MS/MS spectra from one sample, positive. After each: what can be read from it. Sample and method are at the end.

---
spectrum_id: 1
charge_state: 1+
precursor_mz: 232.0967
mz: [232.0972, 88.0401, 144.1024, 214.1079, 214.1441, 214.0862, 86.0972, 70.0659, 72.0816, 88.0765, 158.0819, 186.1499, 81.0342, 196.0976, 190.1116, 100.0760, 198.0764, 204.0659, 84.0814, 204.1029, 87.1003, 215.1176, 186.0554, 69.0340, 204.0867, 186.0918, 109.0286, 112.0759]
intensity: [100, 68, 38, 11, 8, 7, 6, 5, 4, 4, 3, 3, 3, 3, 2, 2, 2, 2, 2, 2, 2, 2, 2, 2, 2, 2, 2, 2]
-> Peaks explained: 214.0862 C13H12NO2+, 88.0401 C3H6NO2+, 81.0342 C5H5O+, 70.0659 C4H8N+. Best ion formula, uncertain: C13H14NO3+. It comes off at 6.3 min.

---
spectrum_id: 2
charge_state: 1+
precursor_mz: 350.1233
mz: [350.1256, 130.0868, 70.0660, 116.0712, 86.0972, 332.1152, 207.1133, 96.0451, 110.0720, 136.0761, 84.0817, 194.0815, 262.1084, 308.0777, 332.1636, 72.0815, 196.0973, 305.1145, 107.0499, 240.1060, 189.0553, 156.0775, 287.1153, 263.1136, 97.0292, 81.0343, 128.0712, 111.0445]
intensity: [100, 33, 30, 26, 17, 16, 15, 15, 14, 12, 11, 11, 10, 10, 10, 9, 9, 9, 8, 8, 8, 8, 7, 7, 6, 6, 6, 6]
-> C17H20NO7+; most likely C17H19NO7 as [M+H]+. No structure assigned. It comes off at 6.3 min.

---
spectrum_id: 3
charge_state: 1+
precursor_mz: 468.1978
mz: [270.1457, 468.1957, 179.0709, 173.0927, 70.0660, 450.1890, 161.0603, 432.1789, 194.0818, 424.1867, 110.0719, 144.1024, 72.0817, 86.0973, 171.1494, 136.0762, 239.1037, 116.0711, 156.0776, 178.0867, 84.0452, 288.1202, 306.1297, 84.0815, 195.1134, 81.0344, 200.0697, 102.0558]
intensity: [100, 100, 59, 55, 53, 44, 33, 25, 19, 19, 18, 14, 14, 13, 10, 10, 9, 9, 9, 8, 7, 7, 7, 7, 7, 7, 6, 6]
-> No annotation. It comes off at 6.3 min.

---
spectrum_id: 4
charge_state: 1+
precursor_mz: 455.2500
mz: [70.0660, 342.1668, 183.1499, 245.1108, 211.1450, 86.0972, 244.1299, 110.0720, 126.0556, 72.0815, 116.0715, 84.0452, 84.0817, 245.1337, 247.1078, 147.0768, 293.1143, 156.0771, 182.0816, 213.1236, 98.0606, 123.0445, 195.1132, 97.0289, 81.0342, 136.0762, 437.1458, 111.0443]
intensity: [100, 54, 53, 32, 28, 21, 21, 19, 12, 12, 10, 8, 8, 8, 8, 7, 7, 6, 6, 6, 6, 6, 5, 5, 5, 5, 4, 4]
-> Fragments: 342.1668 C15H24N3O6+, 245.1108 C5H17N4O7+, 211.1450 C11H19N2O2+, 183.1499 C10H19N2O+, 86.0972 C5H12N+, 70.0660 C4H8N+. C21H35N4O7+; most likely C21H34N4O7 as [M+H]+. No structure assigned. Class: Polypeptides. It comes off at 6.3 min.

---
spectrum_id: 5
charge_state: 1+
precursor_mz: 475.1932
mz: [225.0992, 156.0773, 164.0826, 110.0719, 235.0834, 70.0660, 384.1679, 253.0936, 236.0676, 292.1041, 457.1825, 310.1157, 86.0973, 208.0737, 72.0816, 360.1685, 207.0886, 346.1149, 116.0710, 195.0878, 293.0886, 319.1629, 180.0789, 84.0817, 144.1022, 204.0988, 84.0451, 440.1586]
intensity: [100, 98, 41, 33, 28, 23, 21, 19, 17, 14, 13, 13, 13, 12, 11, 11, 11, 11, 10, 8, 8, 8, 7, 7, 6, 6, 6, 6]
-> Fragment formulas: 235.0834 C10H11N4O3+, 225.0992 C9H13N4O3+, 164.0826 C8H10N3O+, 156.0773 C6H10N3O2+, 110.0719 C5H8N3+, 70.0660 C4H8N+. C21H27N6O7+; most likely C21H26N6O7 as [M+H]+. No structure assigned. Class: Polypeptides. It comes off at 6.3 min.

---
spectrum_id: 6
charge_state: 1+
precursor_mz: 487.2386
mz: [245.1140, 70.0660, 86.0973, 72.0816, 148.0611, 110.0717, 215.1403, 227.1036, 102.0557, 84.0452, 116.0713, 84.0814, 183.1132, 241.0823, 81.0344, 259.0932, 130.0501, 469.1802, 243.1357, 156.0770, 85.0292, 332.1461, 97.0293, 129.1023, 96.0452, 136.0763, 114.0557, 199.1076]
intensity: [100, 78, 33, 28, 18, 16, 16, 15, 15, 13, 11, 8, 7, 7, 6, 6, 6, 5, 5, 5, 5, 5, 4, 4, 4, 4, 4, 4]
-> Main product ions: 245.1140 C10H17N2O5+, 148.0611 C5H10NO4+, 110.0717 C5H8N3+, 86.0973 C5H12N+, 72.0816 C4H10N+, 70.0660 C4H8N+. C21H35N4O9+; most likely C21H34N4O9 as [M+H]+. No structure assigned. It comes off at 6.3 min.
Possible structures for C21H34N4O9 [M+H]+ (probability): CC(C)CC(N)C(=O)NC(CCC(=O)O)C(=O)N1CCCC1C(=O)NC(CCC(=O)O)C(=O)O (in silico) (0.07); CCC(C)C(N)C(=O)NC(CCC(=O)O)C(=O)N1CCCC1C(=O)NC(CCC(=O)O)C(=O)O (in silico) (0.05); none of these (0.88)

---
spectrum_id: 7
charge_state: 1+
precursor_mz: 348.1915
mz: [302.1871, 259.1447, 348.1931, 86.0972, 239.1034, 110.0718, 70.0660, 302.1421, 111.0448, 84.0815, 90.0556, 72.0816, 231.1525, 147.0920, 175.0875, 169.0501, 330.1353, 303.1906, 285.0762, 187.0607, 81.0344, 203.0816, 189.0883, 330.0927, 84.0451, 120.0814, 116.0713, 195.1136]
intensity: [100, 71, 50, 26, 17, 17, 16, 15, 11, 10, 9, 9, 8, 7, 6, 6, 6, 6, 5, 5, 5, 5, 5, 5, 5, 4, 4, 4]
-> Best ion formula, uncertain: C18H26N3O4+. It comes off at 6.3 min.

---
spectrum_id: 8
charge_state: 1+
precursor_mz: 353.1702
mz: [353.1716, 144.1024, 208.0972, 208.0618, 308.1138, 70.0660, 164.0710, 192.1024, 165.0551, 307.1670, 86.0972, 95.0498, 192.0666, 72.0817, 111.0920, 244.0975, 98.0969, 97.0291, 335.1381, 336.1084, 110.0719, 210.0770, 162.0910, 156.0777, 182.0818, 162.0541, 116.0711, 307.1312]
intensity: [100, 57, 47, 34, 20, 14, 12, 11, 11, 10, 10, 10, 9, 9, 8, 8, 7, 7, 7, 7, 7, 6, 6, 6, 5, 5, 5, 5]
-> Peaks explained: 208.0972 C11H14NO3+, 144.1024 C7H14NO2+. C17H25N2O6+; most likely C17H24N2O6 as [M+H]+. No structure assigned. It comes off at 6.4 min.

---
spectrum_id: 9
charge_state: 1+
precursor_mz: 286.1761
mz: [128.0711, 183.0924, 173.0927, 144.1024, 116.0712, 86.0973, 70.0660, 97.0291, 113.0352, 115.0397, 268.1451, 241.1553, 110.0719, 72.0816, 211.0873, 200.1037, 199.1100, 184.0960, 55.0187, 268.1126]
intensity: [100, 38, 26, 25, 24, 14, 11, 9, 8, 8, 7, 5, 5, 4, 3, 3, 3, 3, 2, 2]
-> Assigned ions: 183.0924 C12H11N2+, 173.0927 C7H13N2O3+, 128.0711 C6H10NO2+. C13H24N3O4+; most likely C13H23N3O4 as [M+H]+. No structure assigned. It comes off at 6.3 min.

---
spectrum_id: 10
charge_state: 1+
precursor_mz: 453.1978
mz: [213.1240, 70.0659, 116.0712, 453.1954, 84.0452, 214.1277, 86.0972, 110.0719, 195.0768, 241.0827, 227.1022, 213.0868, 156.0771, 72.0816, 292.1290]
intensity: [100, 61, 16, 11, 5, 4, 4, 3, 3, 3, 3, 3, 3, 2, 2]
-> Assigned ions: 213.1240 C10H17N2O3+, 116.0712 C5H10NO2+, 84.0452 C4H6NO+, 70.0659 C4H8N+. Ion formula C20H29N4O8+; adduct and structure open. Class: Polypeptides. It comes off at 6.4 min.

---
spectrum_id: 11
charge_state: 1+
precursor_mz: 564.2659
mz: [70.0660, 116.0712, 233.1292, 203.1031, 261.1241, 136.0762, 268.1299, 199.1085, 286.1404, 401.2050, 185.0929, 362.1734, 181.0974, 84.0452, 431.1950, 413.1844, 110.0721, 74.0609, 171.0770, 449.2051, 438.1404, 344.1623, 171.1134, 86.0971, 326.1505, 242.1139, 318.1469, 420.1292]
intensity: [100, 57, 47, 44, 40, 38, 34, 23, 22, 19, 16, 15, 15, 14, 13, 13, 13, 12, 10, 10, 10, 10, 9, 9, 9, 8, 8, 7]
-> Fragments: 261.1241 C14H17N2O3+, 233.1292 C13H17N2O2+, 203.1031 C8H15N2O4+, 136.0762 C8H10NO+, 116.0712 C5H10NO2+, 70.0660 C4H8N+. C26H38N5O9+; most likely C26H37N5O9 as [M+H]+. No structure assigned. Class: Polypeptides. It comes off at 6.4 min.
Possible structures for C26H37N5O9 [M+H]+ (probability): CC(O)C(NC(=O)C1CCCN1C(=O)C(N)Cc1ccc(O)cc1)C(=O)NC(CO)C(=O)N1CCCC1C(=O)O (in silico) (0.10); none of these (0.90)

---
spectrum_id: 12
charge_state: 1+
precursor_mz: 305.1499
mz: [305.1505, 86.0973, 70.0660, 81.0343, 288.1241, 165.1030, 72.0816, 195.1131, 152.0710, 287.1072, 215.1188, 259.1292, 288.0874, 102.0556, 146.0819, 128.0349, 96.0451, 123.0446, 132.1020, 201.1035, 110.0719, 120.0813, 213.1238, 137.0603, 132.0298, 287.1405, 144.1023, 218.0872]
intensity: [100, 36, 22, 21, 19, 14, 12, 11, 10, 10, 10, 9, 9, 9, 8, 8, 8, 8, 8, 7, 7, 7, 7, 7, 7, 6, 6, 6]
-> Best ion formula, uncertain: C16H21N2O4+. This ion alone may not settle the call. It comes off at 6.3 min.

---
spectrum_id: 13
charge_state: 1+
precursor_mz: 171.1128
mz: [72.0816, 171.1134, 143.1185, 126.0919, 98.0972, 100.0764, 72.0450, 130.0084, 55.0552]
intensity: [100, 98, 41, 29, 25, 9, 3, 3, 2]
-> Main product ions: 143.1185 C7H15N2O+, 126.0919 C7H12NO+, 98.0972 C6H12N+, 72.0816 C4H10N+. Ion formula C8H15N2O2+; adduct and structure open. Class: Carboxylic acids and derivatives. It comes off at 6.3 min.

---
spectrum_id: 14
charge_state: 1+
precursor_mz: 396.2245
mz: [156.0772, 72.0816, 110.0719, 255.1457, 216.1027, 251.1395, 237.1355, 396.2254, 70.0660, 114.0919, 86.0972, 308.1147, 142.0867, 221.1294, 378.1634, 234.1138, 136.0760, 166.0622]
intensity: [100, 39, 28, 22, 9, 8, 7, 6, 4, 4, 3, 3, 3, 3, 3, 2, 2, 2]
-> Fragment formulas: 156.0772 C6H10N3O2+, 110.0719 C5H8N3+, 72.0816 C4H10N+. C18H30N5O5+; most likely C18H29N5O5 as [M+H]+. No structure assigned. It comes off at 6.4 min.

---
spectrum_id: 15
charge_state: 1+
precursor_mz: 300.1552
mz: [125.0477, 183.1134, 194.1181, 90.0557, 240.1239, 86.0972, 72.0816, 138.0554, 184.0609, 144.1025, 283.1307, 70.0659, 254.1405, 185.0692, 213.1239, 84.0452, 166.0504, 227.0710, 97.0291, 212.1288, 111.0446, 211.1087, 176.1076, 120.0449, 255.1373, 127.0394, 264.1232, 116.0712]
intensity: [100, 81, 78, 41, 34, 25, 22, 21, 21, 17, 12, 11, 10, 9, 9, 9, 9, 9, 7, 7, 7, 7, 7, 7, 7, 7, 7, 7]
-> Best ion formula, uncertain: C13H22N3O5+. This ion alone may not settle the call. It comes off at 6.3 min.

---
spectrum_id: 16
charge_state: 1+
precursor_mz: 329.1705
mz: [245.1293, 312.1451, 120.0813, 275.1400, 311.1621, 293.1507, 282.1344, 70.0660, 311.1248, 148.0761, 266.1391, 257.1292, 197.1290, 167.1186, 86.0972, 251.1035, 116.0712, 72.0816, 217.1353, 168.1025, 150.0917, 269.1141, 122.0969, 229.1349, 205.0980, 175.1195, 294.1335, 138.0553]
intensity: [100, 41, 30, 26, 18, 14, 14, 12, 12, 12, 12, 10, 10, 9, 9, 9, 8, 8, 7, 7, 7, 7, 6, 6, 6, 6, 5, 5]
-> Ion formula C15H25N2O6+; adduct and structure open. It comes off at 6.4 min.

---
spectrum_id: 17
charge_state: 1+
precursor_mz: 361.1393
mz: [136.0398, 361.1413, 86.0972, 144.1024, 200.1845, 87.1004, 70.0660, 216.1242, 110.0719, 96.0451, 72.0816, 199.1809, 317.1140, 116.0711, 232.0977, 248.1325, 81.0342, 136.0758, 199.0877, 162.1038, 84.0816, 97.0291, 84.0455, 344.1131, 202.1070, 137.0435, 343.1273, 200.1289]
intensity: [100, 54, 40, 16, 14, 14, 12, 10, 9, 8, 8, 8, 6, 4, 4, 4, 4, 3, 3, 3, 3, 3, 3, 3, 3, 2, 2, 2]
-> Main product ions: 144.1024 C7H14NO2+, 136.0398 C7H6NO2+, 86.0972 C5H12N+. Best ion formula, uncertain: C18H21N2O6+. It comes off at 6.3 min.

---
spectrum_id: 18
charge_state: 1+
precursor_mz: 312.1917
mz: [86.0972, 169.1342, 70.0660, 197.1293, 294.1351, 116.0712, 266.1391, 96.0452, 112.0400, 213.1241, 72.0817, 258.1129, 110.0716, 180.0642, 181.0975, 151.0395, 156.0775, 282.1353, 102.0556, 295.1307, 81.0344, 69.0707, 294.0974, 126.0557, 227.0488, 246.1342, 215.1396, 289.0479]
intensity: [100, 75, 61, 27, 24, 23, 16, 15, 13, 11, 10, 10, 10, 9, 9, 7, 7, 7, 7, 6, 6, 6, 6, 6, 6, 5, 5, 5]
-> Peaks explained: 197.1293 C10H17N2O2+, 169.1342 C9H17N2O+, 86.0972 C5H12N+, 70.0660 C4H8N+. C15H26N3O4+; most likely C15H25N3O4 as [M+H]+. No structure assigned. It comes off at 6.3 min.
Possible structures for C15H25N3O4 [M+H]+ (probability): Val-pro-pro, CC(C)C(N)C(=O)N1CCCC1C(=O)N1CCCC1C(=O)O (0.07); Pro-Val-Pro, CC(C)C(NC(=O)C1CCCN1)C(=O)N1CCCC1C(=O)O (0.05); none of these (0.88)

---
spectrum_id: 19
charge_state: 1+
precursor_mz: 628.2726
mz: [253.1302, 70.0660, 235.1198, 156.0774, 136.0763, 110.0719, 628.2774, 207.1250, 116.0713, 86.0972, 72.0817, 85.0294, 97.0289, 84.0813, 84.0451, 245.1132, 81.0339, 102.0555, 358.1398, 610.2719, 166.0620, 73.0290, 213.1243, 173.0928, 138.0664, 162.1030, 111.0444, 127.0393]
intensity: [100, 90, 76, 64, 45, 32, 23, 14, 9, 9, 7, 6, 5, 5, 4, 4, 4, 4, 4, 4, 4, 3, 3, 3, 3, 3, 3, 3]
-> Fragment formulas: 235.1198 C11H15N4O2+, 156.0774 C6H10N3O2+, 136.0763 C8H10NO+, 70.0660 C4H8N+. C29H38N7O9+; most likely C29H37N7O9 as [M+H]+. No structure assigned. It comes off at 6.3 min.

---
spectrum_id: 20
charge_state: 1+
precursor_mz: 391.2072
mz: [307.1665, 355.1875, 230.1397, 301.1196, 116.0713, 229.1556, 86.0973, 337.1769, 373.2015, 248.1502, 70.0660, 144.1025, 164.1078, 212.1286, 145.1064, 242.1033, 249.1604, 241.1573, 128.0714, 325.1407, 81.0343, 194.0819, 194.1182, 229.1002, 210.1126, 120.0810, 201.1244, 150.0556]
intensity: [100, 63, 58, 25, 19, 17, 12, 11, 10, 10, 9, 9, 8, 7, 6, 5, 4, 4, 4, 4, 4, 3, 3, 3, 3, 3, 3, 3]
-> Fragment formulas: 355.1875 C17H27N2O6+, 307.1665 C16H23N2O4+. C17H31N2O8+; most likely C17H30N2O8 as [M+H]+. No structure assigned. Class: Carboxylic acids and derivatives. It comes off at 6.3 min.
Possible structures for C17H30N2O8 [M+H]+ (probability): CC(C)CC(NCC(=O)C(O)C(O)C(O)CO)C(=O)N1CCCC1C(=O)O (in silico) (0.15); none of these (0.85)

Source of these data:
Source given for the study: cereal vinegar sediment (food)
Instrument: Q Exactive HF-X
Preparation in this study: 100 mg sediment extracted with 80% methanol containing 2-chlorophenylalanine, bead grinding, ultrasonication, centrifugation, 0.22 um filtration. Vanquish UHPLC, HSS T3 column, Q Exactive HF-X, positive mode, DDA HCD.
Study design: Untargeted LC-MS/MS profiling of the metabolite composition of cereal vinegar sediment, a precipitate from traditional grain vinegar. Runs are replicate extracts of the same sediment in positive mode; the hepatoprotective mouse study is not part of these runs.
Method: positive mode, HSS T3, Q Exactive HF-X
Material: cereal vinegar sediment
Extract: 80% methanol
Data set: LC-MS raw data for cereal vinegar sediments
